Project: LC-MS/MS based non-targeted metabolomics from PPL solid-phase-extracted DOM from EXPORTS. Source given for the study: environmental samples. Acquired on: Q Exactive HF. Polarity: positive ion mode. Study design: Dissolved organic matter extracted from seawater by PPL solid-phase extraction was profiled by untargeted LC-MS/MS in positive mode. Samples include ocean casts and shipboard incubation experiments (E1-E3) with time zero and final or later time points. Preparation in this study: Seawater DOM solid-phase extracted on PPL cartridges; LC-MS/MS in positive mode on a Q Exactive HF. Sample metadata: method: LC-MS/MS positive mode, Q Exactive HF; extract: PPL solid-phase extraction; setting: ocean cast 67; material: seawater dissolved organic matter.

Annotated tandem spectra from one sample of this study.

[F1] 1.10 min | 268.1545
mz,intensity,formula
70.066,3,C4H8N+
74.097,2,C4H12N+
123.870,2,
136.077,2,C8H10NO+
152.071,3,C8H10NO2+
178.087,3,C10H12NO2+ loss of C4H10O2
194.082,2,C10H12NO3+ loss of C4H10O
194.118,3,C11H16NO2+ loss of C3H6O2
208.134,5,C12H18NO2+ loss of C2H4O2
222.148,2,
250.106,3,
250.145,3,C14H20NO3+ loss of H2O
251.107,2,
268.155,100,C14H22NO4+ precursor
ID: C14H22NO4+; most likely C14H21NO4 as [M+H]+. No structure assigned.

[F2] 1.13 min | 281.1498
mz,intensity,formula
221.128,2,
245.129,53,C14H17N2O2+ loss of 2 H2O
263.104,4,
263.139,32,
281.150,100,C14H21N2O4+ precursor
ID: Ion formula C14H21N2O4+; adduct and structure open.
Structure candidates for C14H20N2O4 [M+H]+, most likely first: NCCCC(NC(Cc1ccccc1)C(=O)O)C(=O)O 16% | 2,5-bis(propylamino)terephthalic acid, CCCNc1cc(C(=O)O)c(NCCC)cc1C(=O)O 9% | not listed 75%

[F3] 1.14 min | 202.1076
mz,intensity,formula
60.045,15,C2H6NO+
75.045,94,C3H7O2+
83.050,22,C5H7O+
84.045,100,C4H6NO+
97.065,28,C6H9O+
98.060,19,C5H8NO+
99.044,58,C5H7O2+
110.060,15,C6H8NO+ loss of C3H8O3
111.044,23,C6H7O2+ loss of C3H9NO2
124.076,14,C7H10NO+ loss of C2H6O3
125.060,23,C7H9O2+ loss of C2H7NO2
128.071,18,C6H10NO2+ loss of C3H6O2
142.087,20,C7H12NO2+ loss of C2H4O2
202.107,30,C9H16NO4+ precursor
ID: Ion formula C9H16NO4+; adduct and structure open.

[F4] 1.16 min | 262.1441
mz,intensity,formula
83.050,1,C5H7O+
84.045,2,C4H6NO+
98.060,3,C5H8NO+
108.081,1,C7H10N+
111.044,2,C6H7O2+
146.096,1,C10H12N+
170.100,2,
184.097,3,C9H14NO3+ loss of C6H6
198.093,1,C13H12NO+ loss of C2H8O2
216.102,4,C13H14NO2+ loss of C2H6O
218.117,2,
243.777,1,
244.133,3,C15H18NO2+ loss of H2O
262.144,100,C15H20NO3+ precursor
ID: Ion formula C15H20NO3+; adduct and structure open.

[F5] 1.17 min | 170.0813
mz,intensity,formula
60.045,5,
82.066,18,C5H8N+ loss of C3H4O3
83.050,44,C5H7O+ loss of C3H5NO2
84.045,16,
86.061,14,
92.050,5,C6H6N+ loss of C2H6O3
98.060,9,C5H8NO+ loss of C3H4O2
100.076,4,C5H10NO+ loss of C3H2O2
110.060,23,C6H8NO+ loss of C2H4O2
111.044,79,C6H7O2+ loss of C2H5NO
124.076,7,
128.071,100,C6H10NO2+ loss of C2H2O
152.071,12,C8H10NO2+ loss of H2O
170.081,9,C8H12NO3+ precursor
ID: Level 3: related to the [M+H]+ ion of 2-Acetamidophenol, CC(=O)Nc1ccccc1O, with +H2O (+18.0106 Da). That gives C8H12NO3+. Probably water added: a hydrated form, or a less dehydrated ion of the same compound; the site is not known. The formula is firmer than the structure.
